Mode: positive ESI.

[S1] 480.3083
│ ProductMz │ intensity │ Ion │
│ 83.087 │ 4 │ C6H11+ │
│ 97.101 │ 5 │ C7H13+ │
│ 98.986 │ 7 │ H4O4P+ │
│ 121.101 │ 5 │ C9H13+ │
│ 149.132 │ 6 │ C11H17+ │
│ 155.011 │ 9 │ C3H8O5P+ │
│ 287.189 │ 4 │  │
│ 308.295 │ 23 │ C20H38NO+ │
│ 309.304 │ 5 │  │
│ 310.308 │ 30 │  │
│ 331.216 │ 5 │  │
│ 339.290 │ 100 │ C21H39O3+ │
│ 340.294 │ 27 │  │
│ 421.210 │ 9 │  │
│ 437.190 │ 5 │  │
Best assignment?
[M+H]+ of LPE 18:1, C23H46NO7P (rule-based lipid annotation). It comes off at 403 s.

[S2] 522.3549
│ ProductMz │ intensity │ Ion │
│ 86.097 │ 5 │ C5H12N+ │
│ 104.107 │ 23 │ C5H14NO+ │
│ 105.109 │ 1 │  │
│ 125.000 │ 8 │ C2H6O4P+ │
│ 166.064 │ 1 │  │
│ 184.073 │ 100 │ C5H15NO4P+ │
│ 185.076 │ 7 │  │
│ 186.080 │ 1 │  │
│ 258.109 │ 3 │  │
│ 339.289 │ 5 │ C21H39O3+ │
│ 340.293 │ 1 │  │
│ 504.345 │ 4 │  │
│ 505.344 │ 1 │  │
│ 522.353 │ 15 │ C26H53NO7P+ (precursor) │
Identity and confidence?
LPC 18:1, C26H52NO7P, [M+H]+; lysophosphatidylcholine by its class-specific fragments. The chain is known only by its carbons and double bonds. It comes off at 409 s.

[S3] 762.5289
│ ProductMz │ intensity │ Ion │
│ 83.087 │ 2 │  │
│ 95.087 │ 6 │ C7H11+ │
│ 97.102 │ 3 │  │
│ 121.100 │ 2 │  │
│ 135.117 │ 3 │  │
│ 149.131 │ 2 │  │
│ 184.073 │ 67 │  │
│ 185.078 │ 5 │  │
│ 219.210 │ 2 │  │
│ 237.223 │ 2 │  │
│ 239.238 │ 5 │ C16H31O+ │
│ 265.257 │ 2 │  │
│ 267.269 │ 2 │  │
│ 306.273 │ 2 │  │
│ 311.255 │ 2 │  │
│ 313.275 │ 6 │ C19H37O3+ │
│ 324.254 │ 2 │  │
│ 339.290 │ 2 │  │
│ 341.308 │ 3 │  │
│ 352.288 │ 4 │  │
│ 353.288 │ 2 │  │
│ 354.297 │ 3 │  │
│ 542.492 │ 2 │  │
│ 575.502 │ 12 │  │
│ 576.504 │ 5 │  │
│ 577.517 │ 100 │  │
│ 578.522 │ 47 │  │
│ 579.527 │ 8 │  │
Which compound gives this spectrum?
[M+H]+ of PS 34:1, C40H76NO10P (rule-based lipid annotation). Only the total of carbons and double bonds is known. It comes off at 429 s.

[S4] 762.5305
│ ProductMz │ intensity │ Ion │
│ 95.086 │ 3 │  │
│ 97.102 │ 3 │  │
│ 109.101 │ 4 │ C8H13+ │
│ 111.120 │ 2 │  │
│ 120.970 │ 2 │  │
│ 121.099 │ 2 │  │
│ 135.118 │ 2 │  │
│ 184.074 │ 56 │  │
│ 185.075 │ 7 │  │
│ 239.241 │ 3 │  │
│ 264.272 │ 3 │  │
│ 265.254 │ 3 │  │
│ 267.268 │ 2 │  │
│ 274.091 │ 2 │  │
│ 311.259 │ 3 │  │
│ 313.277 │ 1 │  │
│ 324.253 │ 2 │  │
│ 326.274 │ 2 │  │
│ 339.291 │ 3 │  │
│ 341.313 │ 3 │  │
│ 353.291 │ 2 │  │
│ 575.505 │ 10 │ C37H67O4+ │
│ 576.504 │ 2 │  │
│ 577.518 │ 100 │  │
│ 578.522 │ 43 │  │
│ 579.522 │ 9 │  │
│ 725.556 │ 2 │  │
│ 760.574 │ 2 │  │
Which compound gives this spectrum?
Fragments are those of a phosphatidylserine. Mass fits PS 34:1, C40H76NO10P, as [M+H]+. Sum composition; the individual chains are not resolved. It comes off at 432 s.

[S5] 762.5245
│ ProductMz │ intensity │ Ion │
│ 95.085 │ 4 │ C7H11+ │
│ 97.100 │ 3 │  │
│ 109.100 │ 4 │  │
│ 111.117 │ 2 │  │
│ 121.101 │ 3 │  │
│ 123.117 │ 3 │  │
│ 135.116 │ 3 │  │
│ 137.132 │ 2 │  │
│ 138.054 │ 2 │  │
│ 146.983 │ 2 │  │
│ 155.012 │ 3 │  │
│ 184.074 │ 67 │ C5H15NO4P+ │
│ 185.076 │ 6 │  │
│ 237.222 │ 5 │ C16H29O+ │
│ 239.236 │ 3 │  │
│ 264.270 │ 6 │ C18H34N+ │
│ 265.257 │ 3 │  │
│ 267.270 │ 3 │  │
│ 313.268 │ 5 │  │
│ 339.289 │ 5 │ C21H39O3+ │
│ 341.302 │ 3 │  │
│ 352.281 │ 2 │  │
│ 575.502 │ 10 │  │
│ 576.512 │ 3 │  │
│ 577.518 │ 100 │  │
│ 578.521 │ 48 │  │
│ 579.531 │ 10 │  │
│ 762.525 │ 2 │ C40H77NO10P+ (precursor) │
Best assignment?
Likely formula C40H76NO10P ([M+H]+, ion C40H77NO10P+). Likely class: Glycerophospholipids. It comes off at 434 s.

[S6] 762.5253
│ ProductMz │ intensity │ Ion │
│ 85.103 │ 2 │  │
│ 95.086 │ 3 │  │
│ 109.101 │ 3 │  │
│ 123.117 │ 3 │  │
│ 125.000 │ 2 │  │
│ 135.117 │ 2 │  │
│ 164.009 │ 2 │  │
│ 184.074 │ 62 │  │
│ 185.077 │ 7 │  │
│ 237.227 │ 3 │  │
│ 239.238 │ 3 │  │
│ 264.274 │ 2 │  │
│ 265.255 │ 4 │ C18H33O+ │
│ 311.259 │ 3 │  │
│ 313.274 │ 5 │ C19H37O3+ │
│ 324.251 │ 3 │  │
│ 339.289 │ 4 │ C21H39O3+ │
│ 352.286 │ 4 │ C21H38NO3+ │
│ 353.296 │ 2 │  │
│ 542.485 │ 2 │  │
│ 575.506 │ 10 │ C37H67O4+ │
│ 576.511 │ 3 │  │
│ 577.519 │ 100 │  │
│ 578.521 │ 49 │  │
│ 579.524 │ 9 │  │
│ 666.493 │ 3 │  │
│ 759.636 │ 2 │  │
│ 760.650 │ 2 │  │
What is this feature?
[M+H]+ of PS 34:1, C40H76NO10P (rule-based lipid annotation). It comes off at 445 s.

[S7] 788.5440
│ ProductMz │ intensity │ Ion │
│ 86.097 │ 2 │  │
│ 95.086 │ 3 │  │
│ 97.102 │ 2 │  │
│ 109.103 │ 2 │  │
│ 121.100 │ 2 │  │
│ 123.117 │ 2 │  │
│ 184.074 │ 100 │  │
│ 185.076 │ 5 │  │
│ 207.997 │ 3 │  │
│ 263.239 │ 3 │  │
│ 265.253 │ 3 │  │
│ 267.267 │ 2 │  │
│ 337.275 │ 2 │  │
│ 339.290 │ 4 │  │
│ 341.303 │ 3 │  │
│ 350.268 │ 4 │  │
│ 352.290 │ 2 │  │
│ 542.486 │ 2 │  │
│ 601.520 │ 8 │  │
│ 602.520 │ 3 │  │
│ 603.534 │ 66 │  │
│ 604.536 │ 28 │  │
│ 605.549 │ 11 │  │
│ 606.547 │ 5 │ C38H72NO4+ │
│ 651.539 │ 2 │  │
│ 666.482 │ 2 │  │
│ 725.550 │ 3 │  │
│ 786.597 │ 2 │  │
Best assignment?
Lipid: PS 36:2 (C42H78NO10P, [M+H]+). It comes off at 458 s.

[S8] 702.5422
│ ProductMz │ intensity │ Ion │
│ 86.097 │ 1 │  │
│ 95.086 │ 2 │  │
│ 97.102 │ 1 │  │
│ 109.101 │ 1 │  │
│ 121.102 │ 2 │  │
│ 125.000 │ 2 │  │
│ 135.118 │ 2 │  │
│ 149.133 │ 1 │  │
│ 184.074 │ 100 │ C5H15NO4P+ │
│ 185.077 │ 6 │  │
│ 265.253 │ 2 │  │
│ 266.285 │ 3 │  │
│ 279.268 │ 4 │ C19H35O+ │
│ 308.295 │ 1 │  │
│ 337.274 │ 6 │ C21H37O3+ │
│ 338.277 │ 1 │  │
│ 339.289 │ 39 │ C21H39O3+ │
│ 340.293 │ 11 │  │
│ 341.297 │ 1 │  │
│ 364.262 │ 8 │  │
│ 365.264 │ 2 │  │
│ 561.522 │ 3 │  │
│ 562.525 │ 1 │  │
Annotation?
Ion formula C39H77NO7P+; adduct and structure open. Likely class: Glycerophospholipids. It comes off at 459 s.

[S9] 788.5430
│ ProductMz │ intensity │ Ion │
│ 81.071 │ 3 │  │
│ 86.096 │ 2 │  │
│ 95.085 │ 2 │  │
│ 109.102 │ 2 │  │
│ 121.102 │ 2 │  │
│ 123.117 │ 2 │  │
│ 124.999 │ 2 │  │
│ 155.009 │ 2 │  │
│ 184.074 │ 100 │  │
│ 185.077 │ 7 │  │
│ 186.081 │ 2 │  │
│ 208.000 │ 2 │  │
│ 263.236 │ 4 │  │
│ 265.252 │ 3 │  │
│ 267.271 │ 3 │  │
│ 337.278 │ 2 │  │
│ 339.288 │ 2 │  │
│ 341.305 │ 3 │  │
│ 350.270 │ 5 │ C21H36NO3+ │
│ 352.284 │ 2 │  │
│ 601.518 │ 5 │  │
│ 602.522 │ 3 │  │
│ 603.533 │ 81 │  │
│ 604.537 │ 35 │  │
│ 605.547 │ 15 │  │
│ 606.547 │ 4 │  │
│ 725.552 │ 2 │  │
│ 740.487 │ 3 │  │
Annotation?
phosphatidylserine; PS 36:2; C42H78NO10P; [M+H]+. It comes off at 466 s.

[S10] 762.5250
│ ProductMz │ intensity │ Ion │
│ 86.095 │ 2 │  │
│ 95.086 │ 3 │  │
│ 97.101 │ 2 │  │
│ 99.117 │ 2 │  │
│ 137.134 │ 2 │  │
│ 184.074 │ 100 │  │
│ 185.077 │ 8 │  │
│ 198.974 │ 2 │  │
│ 239.236 │ 2 │  │
│ 247.242 │ 2 │  │
│ 265.252 │ 2 │  │
│ 267.268 │ 3 │  │
│ 311.258 │ 2 │  │
│ 313.275 │ 2 │  │
│ 324.252 │ 3 │  │
│ 339.289 │ 3 │  │
│ 341.303 │ 3 │  │
│ 352.284 │ 4 │  │
│ 575.503 │ 3 │  │
│ 576.508 │ 4 │ C33H71NO4P+ │
│ 577.518 │ 86 │  │
│ 578.520 │ 36 │  │
│ 579.523 │ 11 │  │
│ 625.524 │ 3 │  │
│ 707.505 │ 3 │  │
│ 759.638 │ 2 │  │
│ 760.591 │ 2 │  │
│ 760.642 │ 2 │  │
Best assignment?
Lipid: PS 34:1 (C40H76NO10P, [M+H]+). Sum composition; the individual chains are not resolved. It comes off at 477 s.

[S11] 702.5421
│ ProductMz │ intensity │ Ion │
│ 81.071 │ 2 │  │
│ 83.086 │ 2 │  │
│ 95.086 │ 4 │  │
│ 97.066 │ 2 │  │
│ 97.102 │ 3 │  │
│ 107.086 │ 2 │  │
│ 109.102 │ 3 │  │
│ 121.102 │ 4 │  │
│ 123.117 │ 2 │  │
│ 135.117 │ 5 │ C10H15+ │
│ 149.133 │ 3 │  │
│ 184.074 │ 58 │ C5H15NO4P+ │
│ 185.077 │ 3 │  │
│ 247.242 │ 2 │  │
│ 265.254 │ 5 │ C18H33O+ │
│ 266.284 │ 7 │ C18H36N+ │
│ 279.269 │ 10 │ C19H35O+ │
│ 280.272 │ 2 │  │
│ 308.296 │ 3 │  │
│ 337.274 │ 6 │ C21H37O3+ │
│ 339.290 │ 100 │ C21H39O3+ │
│ 340.293 │ 25 │  │
│ 341.296 │ 3 │  │
│ 364.261 │ 17 │  │
│ 365.264 │ 4 │  │
│ 438.298 │ 2 │  │
│ 561.523 │ 6 │ C37H69O3+ │
│ 562.526 │ 3 │  │
Which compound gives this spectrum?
Ion formula C39H77NO7P+; adduct and structure open. Likely class: Glycerophospholipids. It comes off at 478 s.

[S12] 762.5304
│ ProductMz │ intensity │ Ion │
│ 85.101 │ 2 │  │
│ 86.097 │ 3 │  │
│ 95.086 │ 3 │  │
│ 97.101 │ 2 │  │
│ 109.103 │ 2 │  │
│ 113.134 │ 2 │  │
│ 121.101 │ 2 │  │
│ 123.117 │ 3 │  │
│ 124.999 │ 4 │  │
│ 135.119 │ 3 │  │
│ 184.074 │ 100 │  │
│ 185.076 │ 7 │  │
│ 237.223 │ 4 │  │
│ 239.238 │ 2 │  │
│ 265.251 │ 4 │  │
│ 311.258 │ 2 │  │
│ 313.274 │ 3 │  │
│ 324.256 │ 4 │  │
│ 339.289 │ 5 │ C21H39O3+ │
│ 341.299 │ 2 │  │
│ 352.283 │ 2 │  │
│ 575.503 │ 9 │  │
│ 576.505 │ 4 │  │
│ 577.518 │ 89 │  │
│ 578.521 │ 38 │  │
│ 579.526 │ 6 │  │
│ 625.516 │ 6 │ C34H74O7P+ │
│ 626.521 │ 2 │  │
Identity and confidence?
Fragments are those of a phosphatidylserine. Mass fits PS 34:1, C40H76NO10P, as [M+H]+. Sum composition; the individual chains are not resolved. It comes off at 479 s.

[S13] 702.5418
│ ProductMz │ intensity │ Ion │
│ 81.070 │ 2 │  │
│ 83.086 │ 2 │  │
│ 95.086 │ 4 │  │
│ 97.066 │ 2 │  │
│ 97.102 │ 3 │  │
│ 107.086 │ 2 │  │
│ 109.102 │ 3 │  │
│ 111.117 │ 2 │  │
│ 121.102 │ 5 │ C9H13+ │
│ 135.117 │ 5 │ C10H15+ │
│ 149.133 │ 3 │  │
│ 184.074 │ 55 │ C5H15NO4P+ │
│ 185.077 │ 3 │  │
│ 247.243 │ 2 │  │
│ 265.253 │ 4 │ C18H33O+ │
│ 266.285 │ 8 │ C18H36N+ │
│ 267.289 │ 2 │  │
│ 279.268 │ 10 │ C19H35O+ │
│ 280.271 │ 2 │  │
│ 308.295 │ 3 │  │
│ 337.274 │ 5 │ C21H37O3+ │
│ 339.290 │ 100 │ C21H39O3+ │
│ 340.294 │ 26 │  │
│ 341.296 │ 3 │  │
│ 364.262 │ 17 │  │
│ 365.265 │ 4 │  │
│ 561.524 │ 6 │ C37H69O3+ │
│ 562.526 │ 3 │  │
Annotation?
Ion formula C39H77NO7P+; adduct and structure open. Likely class: Glycerophospholipids. It comes off at 480 s.

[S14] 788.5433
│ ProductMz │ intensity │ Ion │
│ 81.070 │ 2 │  │
│ 86.097 │ 2 │  │
│ 95.086 │ 3 │  │
│ 107.087 │ 1 │  │
│ 109.103 │ 3 │  │
│ 111.117 │ 2 │  │
│ 123.118 │ 2 │  │
│ 135.119 │ 2 │  │
│ 147.117 │ 2 │  │
│ 155.009 │ 2 │  │
│ 161.132 │ 2 │  │
│ 184.074 │ 100 │  │
│ 185.078 │ 7 │  │
│ 207.998 │ 3 │  │
│ 263.237 │ 4 │  │
│ 267.270 │ 4 │  │
│ 337.273 │ 3 │  │
│ 341.305 │ 4 │ C21H41O3+ │
│ 350.268 │ 3 │  │
│ 601.518 │ 4 │  │
│ 602.520 │ 2 │  │
│ 603.533 │ 97 │  │
│ 604.537 │ 47 │  │
│ 605.545 │ 16 │  │
│ 606.549 │ 4 │  │
│ 651.533 │ 2 │  │
│ 785.575 │ 1 │  │
│ 786.596 │ 3 │  │
Best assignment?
Lipid: PS 36:2 (C42H78NO10P, [M+H]+). Only the total of carbons and double bonds is known. It comes off at 482 s.

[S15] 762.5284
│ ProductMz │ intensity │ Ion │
│ 85.103 │ 2 │  │
│ 95.085 │ 2 │  │
│ 109.103 │ 3 │  │
│ 125.001 │ 2 │  │
│ 135.117 │ 2 │  │
│ 146.984 │ 2 │  │
│ 149.135 │ 2 │  │
│ 155.013 │ 2 │  │
│ 184.074 │ 100 │  │
│ 185.076 │ 6 │  │
│ 186.077 │ 2 │  │
│ 237.219 │ 2 │  │
│ 239.237 │ 3 │  │
│ 265.251 │ 4 │ C18H33O+ │
│ 313.276 │ 2 │  │
│ 324.254 │ 3 │  │
│ 339.290 │ 5 │ C21H39O3+ │
│ 341.302 │ 2 │  │
│ 352.285 │ 2 │  │
│ 575.503 │ 8 │  │
│ 576.501 │ 3 │  │
│ 577.519 │ 79 │  │
│ 578.520 │ 37 │  │
│ 579.527 │ 8 │  │
│ 625.519 │ 5 │ C34H74O7P+ │
│ 626.525 │ 3 │  │
│ 707.494 │ 2 │  │
│ 760.621 │ 2 │  │
What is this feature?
PS 34:1, C40H76NO10P, [M+H]+; phosphatidylserine by its class-specific fragments. Sum composition; the individual chains are not resolved. It comes off at 486 s.

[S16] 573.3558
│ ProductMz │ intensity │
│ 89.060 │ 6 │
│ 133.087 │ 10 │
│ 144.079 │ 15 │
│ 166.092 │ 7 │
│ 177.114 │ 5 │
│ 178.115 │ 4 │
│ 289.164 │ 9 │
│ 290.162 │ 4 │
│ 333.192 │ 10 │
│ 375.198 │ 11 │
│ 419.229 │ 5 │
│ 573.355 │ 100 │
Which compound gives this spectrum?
Not annotated. It comes off at 490 s.

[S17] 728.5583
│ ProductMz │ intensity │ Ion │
│ 86.097 │ 1 │  │
│ 95.087 │ 2 │  │
│ 97.102 │ 1 │  │
│ 109.102 │ 2 │  │
│ 120.967 │ 2 │  │
│ 121.101 │ 2 │  │
│ 125.000 │ 1 │  │
│ 135.118 │ 2 │  │
│ 164.009 │ 3 │  │
│ 184.074 │ 100 │ C5H15NO4P+ │
│ 185.077 │ 5 │  │
│ 292.301 │ 3 │  │
│ 305.283 │ 2 │  │
│ 311.258 │ 1 │  │
│ 337.274 │ 10 │ C21H37O3+ │
│ 338.276 │ 2 │  │
│ 339.289 │ 47 │ C21H39O3+ │
│ 340.293 │ 12 │  │
│ 341.296 │ 2 │  │
│ 390.276 │ 10 │ C20H41NO4P+ │
│ 391.280 │ 2 │  │
│ 542.494 │ 2 │  │
│ 585.520 │ 1 │  │
│ 587.541 │ 4 │  │
│ 588.539 │ 1 │  │
│ 682.486 │ 4 │  │
│ 725.526 │ 4 │  │
│ 726.529 │ 2 │  │
Annotation?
Ion formula C41H79NO7P+; adduct and structure open. Likely class: Glycerophospholipids. It comes off at 499 s.

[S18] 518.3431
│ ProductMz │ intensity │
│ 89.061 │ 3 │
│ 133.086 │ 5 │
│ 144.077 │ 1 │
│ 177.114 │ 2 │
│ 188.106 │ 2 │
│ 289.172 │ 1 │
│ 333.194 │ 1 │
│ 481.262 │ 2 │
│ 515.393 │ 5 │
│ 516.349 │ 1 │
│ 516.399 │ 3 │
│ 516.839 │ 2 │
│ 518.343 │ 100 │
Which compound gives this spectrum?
Unknown. It comes off at 505 s.

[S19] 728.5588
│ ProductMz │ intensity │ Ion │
│ 86.097 │ 2 │  │
│ 93.070 │ 1 │  │
│ 95.087 │ 3 │  │
│ 107.086 │ 1 │  │
│ 109.102 │ 2 │  │
│ 121.101 │ 3 │  │
│ 125.000 │ 2 │  │
│ 135.117 │ 2 │  │
│ 149.132 │ 2 │  │
│ 164.009 │ 2 │  │
│ 184.074 │ 100 │ C5H15NO4P+ │
│ 185.077 │ 4 │  │
│ 247.243 │ 1 │  │
│ 265.254 │ 3 │  │
│ 292.299 │ 4 │  │
│ 305.285 │ 3 │  │
│ 308.297 │ 2 │  │
│ 337.275 │ 4 │ C21H37O3+ │
│ 339.290 │ 82 │ C21H39O3+ │
│ 340.293 │ 20 │  │
│ 341.297 │ 3 │  │
│ 390.277 │ 15 │  │
│ 391.280 │ 5 │  │
│ 464.313 │ 2 │  │
│ 587.538 │ 7 │  │
│ 588.544 │ 4 │  │
│ 682.484 │ 3 │  │
│ 725.524 │ 2 │  │
Best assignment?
Ion formula C41H79NO7P+; adduct and structure open. Likely class: Glycerophospholipids. It comes off at 510 s.

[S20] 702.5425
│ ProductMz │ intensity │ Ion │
│ 81.071 │ 3 │  │
│ 83.086 │ 2 │  │
│ 95.086 │ 5 │ C7H11+ │
│ 97.102 │ 3 │  │
│ 109.101 │ 3 │  │
│ 121.102 │ 6 │ C9H13+ │
│ 123.118 │ 2 │  │
│ 135.117 │ 5 │ C10H15+ │
│ 149.132 │ 2 │  │
│ 184.074 │ 42 │ C5H15NO4P+ │
│ 247.242 │ 2 │  │
│ 265.253 │ 5 │ C18H33O+ │
│ 266.284 │ 8 │ C18H36N+ │
│ 279.269 │ 10 │ C19H35O+ │
│ 280.271 │ 3 │  │
│ 308.296 │ 3 │  │
│ 311.259 │ 12 │ C19H35O3+ │
│ 312.262 │ 3 │  │
│ 313.273 │ 2 │  │
│ 337.274 │ 3 │  │
│ 339.290 │ 100 │ C21H39O3+ │
│ 340.293 │ 26 │  │
│ 341.296 │ 3 │  │
│ 364.262 │ 17 │  │
│ 365.266 │ 3 │  │
│ 392.292 │ 3 │  │
│ 561.523 │ 7 │ C37H69O3+ │
│ 562.526 │ 4 │  │
Which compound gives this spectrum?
Ion formula C39H77NO7P+; adduct and structure open. Likely class: Glycerophospholipids. It comes off at 511 s.

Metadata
Organism: Homo sapiens
Acquired on: maXis
Extract: methanol
Material: saliva
Time: time point 5
Title: SEED - Saliva Metabolomics
